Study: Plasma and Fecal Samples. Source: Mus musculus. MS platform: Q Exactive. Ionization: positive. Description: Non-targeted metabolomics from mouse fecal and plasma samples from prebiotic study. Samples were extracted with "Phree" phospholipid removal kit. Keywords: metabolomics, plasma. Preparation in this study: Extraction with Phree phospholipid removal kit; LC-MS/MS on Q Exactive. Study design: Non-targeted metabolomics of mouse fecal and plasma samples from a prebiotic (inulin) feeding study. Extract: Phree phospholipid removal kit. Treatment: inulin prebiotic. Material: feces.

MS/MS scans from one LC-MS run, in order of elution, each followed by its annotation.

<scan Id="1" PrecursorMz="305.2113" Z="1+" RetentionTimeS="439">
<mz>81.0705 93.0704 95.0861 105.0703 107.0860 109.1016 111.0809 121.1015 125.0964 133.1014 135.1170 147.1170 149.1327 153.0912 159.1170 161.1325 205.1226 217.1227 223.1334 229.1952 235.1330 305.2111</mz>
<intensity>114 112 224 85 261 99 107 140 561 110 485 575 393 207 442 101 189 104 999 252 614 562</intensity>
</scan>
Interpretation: Composition C19H29O3+; not identified further. (p = 1.00).
Annotated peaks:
  305.2111 = C19H29O3+ (precursor)
  235.1330 = C14H19O3+ loss of C5H10
  229.1952 = C17H25+ loss of C2H4O3
  223.1334 = C13H19O3+ loss of C6H10
  217.1227 = C14H17O2+ loss of C5H12O
  205.1226 = C13H17O2+
  161.1325 = C12H17+
  159.1170 = C12H15+
  153.0912 = C9H13O2+
  149.1327 = C11H17+
  147.1170 = C11H15+
  135.1170 = C10H15+
  133.1014 = C10H13+
  125.0964 = C8H13O+
  111.0809 = C7H11O+
  109.1016 = C8H13+
  107.0860 = C8H11+
  105.0703 = C8H9+
  95.0861 = C7H11+
  93.0704 = C7H9+
  81.0705 = C6H9+

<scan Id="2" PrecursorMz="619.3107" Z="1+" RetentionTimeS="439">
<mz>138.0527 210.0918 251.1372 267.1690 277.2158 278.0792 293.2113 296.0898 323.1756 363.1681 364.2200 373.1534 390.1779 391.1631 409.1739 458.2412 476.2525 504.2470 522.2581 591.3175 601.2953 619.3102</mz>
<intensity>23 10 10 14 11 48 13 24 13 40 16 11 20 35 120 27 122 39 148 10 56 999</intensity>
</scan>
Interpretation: Not annotated.

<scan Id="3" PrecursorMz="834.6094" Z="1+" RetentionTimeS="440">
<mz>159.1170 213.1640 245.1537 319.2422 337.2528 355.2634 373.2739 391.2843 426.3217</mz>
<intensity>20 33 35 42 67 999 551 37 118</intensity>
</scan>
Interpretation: Composition C48H84NO10+; not identified further. (p = 0.95).
Annotated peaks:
  426.3217 = C24H44NO5+
  373.2739 = C24H37O3+
  355.2634 = C24H35O2+
  337.2528 = C24H33O+
  319.2422 = C24H31+

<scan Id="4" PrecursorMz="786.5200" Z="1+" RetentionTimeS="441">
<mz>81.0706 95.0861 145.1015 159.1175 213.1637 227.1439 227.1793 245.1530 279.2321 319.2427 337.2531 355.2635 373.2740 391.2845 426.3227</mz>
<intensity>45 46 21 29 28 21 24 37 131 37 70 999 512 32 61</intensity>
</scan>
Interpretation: Not annotated.

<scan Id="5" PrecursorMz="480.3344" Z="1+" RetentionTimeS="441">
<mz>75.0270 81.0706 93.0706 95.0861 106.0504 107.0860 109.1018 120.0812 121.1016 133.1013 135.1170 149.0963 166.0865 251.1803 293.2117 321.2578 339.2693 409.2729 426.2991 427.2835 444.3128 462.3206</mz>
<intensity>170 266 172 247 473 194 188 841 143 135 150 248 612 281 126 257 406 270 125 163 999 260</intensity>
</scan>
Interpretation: Not annotated.

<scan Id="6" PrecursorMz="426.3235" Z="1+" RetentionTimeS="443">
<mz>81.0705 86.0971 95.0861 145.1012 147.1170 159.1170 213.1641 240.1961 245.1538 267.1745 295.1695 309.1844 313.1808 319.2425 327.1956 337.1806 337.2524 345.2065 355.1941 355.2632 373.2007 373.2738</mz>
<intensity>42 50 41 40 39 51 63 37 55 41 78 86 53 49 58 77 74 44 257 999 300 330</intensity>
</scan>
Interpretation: [M+NH4]+ of C24H40O5: cholic acid, CC(CCC(=O)O)C1CCC2C3C(O)CC4CC(O)CCC4(C)C3CC(O)C12C, or an isomer much like it. (p = 1.00).
Annotated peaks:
  373.2738 = C24H37O3+ loss of 2 H2O + NH3
  355.2632 = C24H35O2+ loss of H9NO3
  337.2524 = C24H33O+ loss of H11NO4
  213.1641 = C16H21+
  159.1170 = C12H15+
  145.1012 = C11H13+
  95.0861 = C7H11+
  81.0705 = C6H9+

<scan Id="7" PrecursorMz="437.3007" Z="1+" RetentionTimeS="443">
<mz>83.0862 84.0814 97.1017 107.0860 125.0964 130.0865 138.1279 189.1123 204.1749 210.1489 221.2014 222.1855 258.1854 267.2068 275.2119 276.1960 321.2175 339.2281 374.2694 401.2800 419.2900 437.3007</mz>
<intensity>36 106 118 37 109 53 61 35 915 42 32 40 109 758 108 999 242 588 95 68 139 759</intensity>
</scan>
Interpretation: Best ion formula, uncertain: C24H41N2O5+. (p = 0.64).
Annotated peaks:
  437.3007 = C24H41N2O5+ (precursor)
  419.2900 = C24H39N2O4+ loss of H2O
  401.2800 = C24H37N2O3+ loss of 2 H2O
  374.2694 = C23H36NO3+ loss of CH5NO2
  339.2281 = C18H31N2O4+ loss of C6H10O
  321.2175 = C18H29N2O3+
  276.1960 = C17H26NO2+
  275.2119 = C17H27N2O+
  267.2068 = C15H27N2O2+
  258.1854 = C17H24NO+
  210.1489 = C12H20NO2+
  204.1749 = C14H22N+
  138.1279 = C9H16N+
  130.0865 = C6H12NO2+
  125.0964 = C8H13O+
  97.1017 = C7H13+
  84.0814 = C5H10N+

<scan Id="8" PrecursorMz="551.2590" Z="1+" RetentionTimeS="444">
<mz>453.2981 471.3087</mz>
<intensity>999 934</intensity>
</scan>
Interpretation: Unassigned.

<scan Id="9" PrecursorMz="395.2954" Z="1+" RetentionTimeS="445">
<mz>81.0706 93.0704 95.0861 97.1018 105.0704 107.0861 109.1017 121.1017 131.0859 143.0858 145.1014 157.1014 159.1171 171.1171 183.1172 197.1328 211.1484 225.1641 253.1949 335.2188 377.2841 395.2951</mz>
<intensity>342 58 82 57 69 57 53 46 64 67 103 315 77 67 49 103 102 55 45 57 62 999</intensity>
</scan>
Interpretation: Composition C27H39O2+; not identified further. (p = 1.00).
Annotated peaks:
  395.2951 = C27H39O2+ (precursor)
  377.2841 = C27H37O+ loss of H2O
  253.1949 = C19H25+
  225.1641 = C17H21+
  211.1484 = C16H19+
  197.1328 = C15H17+
  183.1172 = C14H15+
  171.1171 = C13H15+
  159.1171 = C12H15+
  157.1014 = C12H13+
  145.1014 = C11H13+
  143.0858 = C11H11+
  131.0859 = C10H11+
  109.1017 = C8H13+
  107.0861 = C8H11+
  105.0704 = C8H9+
  97.1018 = C7H13+
  95.0861 = C7H11+
  93.0704 = C7H9+
  81.0706 = C6H9+

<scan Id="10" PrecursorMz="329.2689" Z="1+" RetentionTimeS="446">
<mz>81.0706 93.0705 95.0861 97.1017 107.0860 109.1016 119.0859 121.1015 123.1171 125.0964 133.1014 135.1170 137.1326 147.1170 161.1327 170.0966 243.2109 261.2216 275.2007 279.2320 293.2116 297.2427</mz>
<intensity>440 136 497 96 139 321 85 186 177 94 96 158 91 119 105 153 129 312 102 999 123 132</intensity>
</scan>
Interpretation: Likely formula C19H36O4 ([M+H]+, ion C19H37O4+). (p = 0.84).
Annotated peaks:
  297.2427 = C18H33O3+ loss of CH4O
  279.2320 = C18H31O2+ loss of CH6O2
  261.2216 = C18H29O+ loss of CH8O3
  243.2109 = C18H27+ loss of CH10O4
  161.1327 = C12H17+
  147.1170 = C11H15+
  137.1326 = C10H17+
  135.1170 = C10H15+
  133.1014 = C10H13+
  125.0964 = C8H13O+
  123.1171 = C9H15+
  119.0859 = C9H11+
  109.1016 = C8H13+
  107.0860 = C8H11+
  97.1017 = C7H13+
  95.0861 = C7H11+
  93.0705 = C7H9+
  81.0706 = C6H9+

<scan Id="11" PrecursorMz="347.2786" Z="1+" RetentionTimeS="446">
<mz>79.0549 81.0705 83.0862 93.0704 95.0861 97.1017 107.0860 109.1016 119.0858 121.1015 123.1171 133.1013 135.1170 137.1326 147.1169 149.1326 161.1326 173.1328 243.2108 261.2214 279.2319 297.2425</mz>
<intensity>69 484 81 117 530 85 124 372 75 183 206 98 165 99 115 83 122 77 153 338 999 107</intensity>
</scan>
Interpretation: Likely formula C19H38O5 ([M+H]+, ion C19H39O5+). (p = 1.00).
Annotated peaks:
  297.2425 = C18H33O3+ loss of CH6O2
  279.2319 = C18H31O2+ loss of CH8O3
  261.2214 = C18H29O+ loss of CH10O4
  243.2108 = C18H27+
  173.1328 = C13H17+
  161.1326 = C12H17+
  149.1326 = C11H17+
  147.1169 = C11H15+
  137.1326 = C10H17+
  135.1170 = C10H15+
  133.1013 = C10H13+
  123.1171 = C9H15+
  119.0858 = C9H11+
  109.1016 = C8H13+
  107.0860 = C8H11+
  97.1017 = C7H13+
  95.0861 = C7H11+
  93.0704 = C7H9+
  83.0862 = C6H11+
  81.0705 = C6H9+
  79.0549 = C6H7+
Candidates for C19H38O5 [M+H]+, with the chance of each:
  4% methyl 9,10,18-trihydroxyoctadecanoate, COC(=O)CCCCCCCC(O)C(O)CCCCCCCCO
  4% 9,18-dihydroxy-10-methoxyoctadecanoic acid, COC(CCCCCCCCO)C(O)CCCCCCCC(=O)O
  4% 10,18-dihydroxy-9-methoxyoctadecanoic acid, COC(CCCCCCCC(=O)O)C(O)CCCCCCCCO
  88% other

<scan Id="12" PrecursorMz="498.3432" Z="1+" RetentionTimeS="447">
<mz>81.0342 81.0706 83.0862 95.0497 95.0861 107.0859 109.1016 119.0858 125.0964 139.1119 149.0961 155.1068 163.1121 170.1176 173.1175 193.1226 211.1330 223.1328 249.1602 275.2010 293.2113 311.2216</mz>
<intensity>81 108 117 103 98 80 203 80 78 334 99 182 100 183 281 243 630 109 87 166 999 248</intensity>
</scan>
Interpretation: Composition C27H48NO7+; not identified further. (p = 0.91).
Annotated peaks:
  311.2216 = C18H31O4+
  293.2113 = C18H29O3+
  275.2010 = C18H27O2+
  223.1328 = C13H19O3+
  211.1330 = C12H19O3+
  193.1226 = C12H17O2+
  173.1175 = C9H17O3+
  170.1176 = C9H16NO2+
  163.1121 = C11H15O+
  155.1068 = C9H15O2+
  149.0961 = C10H13O+
  139.1119 = C9H15O+
  125.0964 = C8H13O+
  119.0858 = C9H11+
  109.1016 = C8H13+
  107.0859 = C8H11+
  95.0861 = C7H11+
  95.0497 = C6H7O+
  83.0862 = C6H11+
  81.0706 = C6H9+
  81.0342 = C5H5O+

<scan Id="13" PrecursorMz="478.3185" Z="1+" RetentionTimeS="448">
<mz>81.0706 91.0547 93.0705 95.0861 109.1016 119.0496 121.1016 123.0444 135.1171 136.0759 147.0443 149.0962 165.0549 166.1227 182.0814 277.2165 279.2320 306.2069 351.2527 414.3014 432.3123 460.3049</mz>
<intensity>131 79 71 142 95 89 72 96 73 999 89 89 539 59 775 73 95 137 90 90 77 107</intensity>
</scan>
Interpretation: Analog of 3-hydroxytetradecanoyl tyrosine (CCCCCCCCCCCC(O)CC(=O)NC(Cc1ccc(O)cc1)C(=O)O); mass difference +70.0419, +C4H6O. That gives C27H43NO6 ([M+H]+). The link is tentative.
Annotated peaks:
  460.3049 = C27H42NO5+ loss of H2O
  432.3123 = C26H42NO4+ loss of CH2O2
  414.3014 = C26H40NO3+ loss of CH2O2 + H2O
  279.2320 = C18H31O2+
  182.0814 = C9H12NO3+
  165.0549 = C9H9O3+
  149.0962 = C10H13O+
  147.0443 = C9H7O2+
  136.0759 = C8H10NO+
  135.1171 = C10H15+
  123.0444 = C7H7O2+
  119.0496 = C8H7O+
  109.1016 = C8H13+
  95.0861 = C7H11+
  93.0705 = C7H9+
  91.0547 = C7H7+
  81.0706 = C6H9+

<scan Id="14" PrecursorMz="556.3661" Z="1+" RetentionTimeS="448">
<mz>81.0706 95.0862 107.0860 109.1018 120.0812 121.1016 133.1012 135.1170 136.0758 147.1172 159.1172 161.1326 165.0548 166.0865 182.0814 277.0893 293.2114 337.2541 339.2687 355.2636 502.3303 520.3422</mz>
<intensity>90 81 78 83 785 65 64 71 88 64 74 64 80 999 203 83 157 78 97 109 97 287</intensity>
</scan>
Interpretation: Likely formula C33H49NO6 ([M+H]+, ion C33H50NO6+). (p = 0.96).
Annotated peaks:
  520.3422 = C33H46NO4+ loss of 2 H2O
  355.2636 = C24H35O2+
  339.2687 = C24H35O+
  337.2541 = C24H33O+
  293.2114 = C18H29O3+
  182.0814 = C9H12NO3+
  166.0865 = C9H12NO2+
  165.0548 = C9H9O3+
  161.1326 = C12H17+
  159.1172 = C12H15+
  147.1172 = C11H15+
  136.0758 = C8H10NO+
  135.1170 = C10H15+
  133.1012 = C10H13+
  120.0812 = C8H10N+
  109.1018 = C8H13+
  107.0860 = C8H11+
  95.0862 = C7H11+
  81.0706 = C6H9+
Candidates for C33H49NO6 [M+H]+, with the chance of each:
  18% Tyr-HDCA, CC(CCC(=O)NC(Cc1ccc(O)cc1)C(=O)O)C1CCC2C3CC(O)C4CC(O)CCC4(C)C3CCC12C (in silico)
  3% Tyr-DCA, CC(CCC(=O)NC(Cc1ccc(O)cc1)C(=O)O)C1CCC2C3CCC4CC(O)CCC4(C)C3CC(O)C12C
  79% other

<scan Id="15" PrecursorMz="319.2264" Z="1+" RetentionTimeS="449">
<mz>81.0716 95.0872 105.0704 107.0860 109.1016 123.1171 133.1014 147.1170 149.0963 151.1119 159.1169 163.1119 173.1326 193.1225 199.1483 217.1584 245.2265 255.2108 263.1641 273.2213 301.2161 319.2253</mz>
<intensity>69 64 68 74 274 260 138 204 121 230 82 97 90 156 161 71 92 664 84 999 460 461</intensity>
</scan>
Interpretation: Composition C20H31O3+; not identified further. (p = 1.00).
Annotated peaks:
  319.2253 = C20H31O3+ (precursor)
  301.2161 = C20H29O2+ loss of H2O
  273.2213 = C19H29O+ loss of CH2O2
  263.1641 = C16H23O3+ loss of C4H8
  255.2108 = C19H27+ loss of CH2O2 + H2O
  245.2265 = C18H29+ loss of C2H2O3
  217.1584 = C15H21O+
  199.1483 = C15H19+
  193.1225 = C12H17O2+
  173.1326 = C13H17+
  163.1119 = C11H15O+
  159.1169 = C12H15+
  151.1119 = C10H15O+
  149.0963 = C10H13O+
  147.1170 = C11H15+
  133.1014 = C10H13+
  123.1171 = C9H15+
  109.1016 = C8H13+
  107.0860 = C8H11+
  105.0704 = C8H9+

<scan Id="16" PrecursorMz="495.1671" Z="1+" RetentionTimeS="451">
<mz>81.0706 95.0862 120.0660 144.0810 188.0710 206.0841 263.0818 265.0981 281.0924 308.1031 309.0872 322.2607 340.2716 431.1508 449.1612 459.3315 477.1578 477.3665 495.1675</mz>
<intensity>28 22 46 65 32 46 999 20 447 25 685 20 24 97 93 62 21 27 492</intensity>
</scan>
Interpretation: Likely formula C28H22N4O5 ([M+H]+, ion C28H23N4O5+). (p = 0.98).
Annotated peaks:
  495.1675 = C28H23N4O5+ (precursor)
  449.1612 = C27H21N4O3+ loss of CH2O2
  431.1508 = C27H19N4O2+ loss of CH2O2 + H2O
  309.0872 = C17H13N2O4+
  281.0924 = C16H13N2O3+
  263.0818 = C16H11N2O2+
  144.0810 = C10H10N+
  120.0660 = C4H10NO3+
Candidates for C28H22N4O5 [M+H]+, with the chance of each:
  19% O=C(NC(Cc1c[nH]c2ccccc12)C(=O)O)c1cc2c([nH]c3ccccc32)c(-c2ccc(CO)o2)n1 (in silico)
  81% other

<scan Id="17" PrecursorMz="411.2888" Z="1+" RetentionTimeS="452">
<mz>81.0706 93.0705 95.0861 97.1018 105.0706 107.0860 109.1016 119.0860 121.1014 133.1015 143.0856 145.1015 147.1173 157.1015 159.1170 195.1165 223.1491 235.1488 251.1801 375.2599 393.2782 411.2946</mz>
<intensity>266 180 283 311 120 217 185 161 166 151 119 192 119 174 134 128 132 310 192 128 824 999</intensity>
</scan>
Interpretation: No annotation.

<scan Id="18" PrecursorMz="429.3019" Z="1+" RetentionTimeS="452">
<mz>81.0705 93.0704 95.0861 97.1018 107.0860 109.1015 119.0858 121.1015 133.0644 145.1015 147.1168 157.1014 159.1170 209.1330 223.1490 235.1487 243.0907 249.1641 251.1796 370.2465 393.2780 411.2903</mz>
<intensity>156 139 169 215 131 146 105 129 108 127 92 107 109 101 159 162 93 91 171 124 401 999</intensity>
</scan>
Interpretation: Best ion formula, uncertain: C27H41O4+. (p = 0.53).
Annotated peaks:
  411.2903 = C27H39O3+ loss of H2O
  393.2780 = C27H37O2+ loss of 2 H2O
  251.1796 = C19H23+
  235.1487 = C18H19+
  223.1490 = C17H19+
  209.1330 = C16H17+
  159.1170 = C12H15+
  157.1014 = C12H13+
  147.1168 = C11H15+
  145.1015 = C11H13+
  133.0644 = C9H9O+
  119.0858 = C9H11+
  109.1015 = C8H13+
  107.0860 = C8H11+
  97.1018 = C7H13+
  95.0861 = C7H11+
  93.0704 = C7H9+
  81.0705 = C6H9+

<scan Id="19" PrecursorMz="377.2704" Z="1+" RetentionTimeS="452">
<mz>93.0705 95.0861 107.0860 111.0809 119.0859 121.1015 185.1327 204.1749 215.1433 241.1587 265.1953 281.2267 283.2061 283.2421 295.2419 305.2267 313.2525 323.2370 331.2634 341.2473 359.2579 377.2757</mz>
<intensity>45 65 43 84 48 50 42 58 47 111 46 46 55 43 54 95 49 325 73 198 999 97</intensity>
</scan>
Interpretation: Composition C23H37O4+; not identified further. (p = 1.00).
Annotated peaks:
  359.2579 = C23H35O3+ loss of H2O
  341.2473 = C23H33O2+ loss of 2 H2O
  331.2634 = C22H35O2+ loss of CH2O2
  323.2370 = C23H31O+ loss of 3 H2O
  313.2525 = C22H33O+ loss of CH2O2 + H2O
  305.2267 = C23H29+ loss of H8O4
  295.2419 = C22H31+ loss of CH6O4
  283.2421 = C21H31+ loss of C2H6O4
  283.2061 = C20H27O+ loss of C3H10O3
  281.2267 = C21H29+ loss of C2H8O4
  265.1953 = C20H25+
  215.1433 = C15H19O+
  185.1327 = C14H17+
  119.0859 = C9H11+
  111.0809 = C7H11O+
  107.0860 = C8H11+
  95.0861 = C7H11+
  93.0705 = C7H9+

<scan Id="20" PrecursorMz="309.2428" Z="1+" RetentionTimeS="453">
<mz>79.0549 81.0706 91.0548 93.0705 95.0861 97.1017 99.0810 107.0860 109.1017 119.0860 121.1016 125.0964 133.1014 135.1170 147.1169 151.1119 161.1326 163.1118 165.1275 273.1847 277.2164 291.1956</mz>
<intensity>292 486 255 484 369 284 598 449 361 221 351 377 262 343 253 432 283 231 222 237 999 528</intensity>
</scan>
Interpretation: Composition C19H33O3+; not identified further. Likely class: Fatty Acyls. (p = 1.00).
Annotated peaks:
  277.2164 = C18H29O2+ loss of CH4O
  165.1275 = C11H17O+
  163.1118 = C11H15O+
  161.1326 = C12H17+
  151.1119 = C10H15O+
  147.1169 = C11H15+
  135.1170 = C10H15+
  133.1014 = C10H13+
  125.0964 = C8H13O+
  119.0860 = C9H11+
  109.1017 = C8H13+
  107.0860 = C8H11+
  99.0810 = C6H11O+
  97.1017 = C7H13+
  95.0861 = C7H11+
  93.0705 = C7H9+
  91.0548 = C7H7+
  81.0706 = C6H9+
  79.0549 = C6H7+
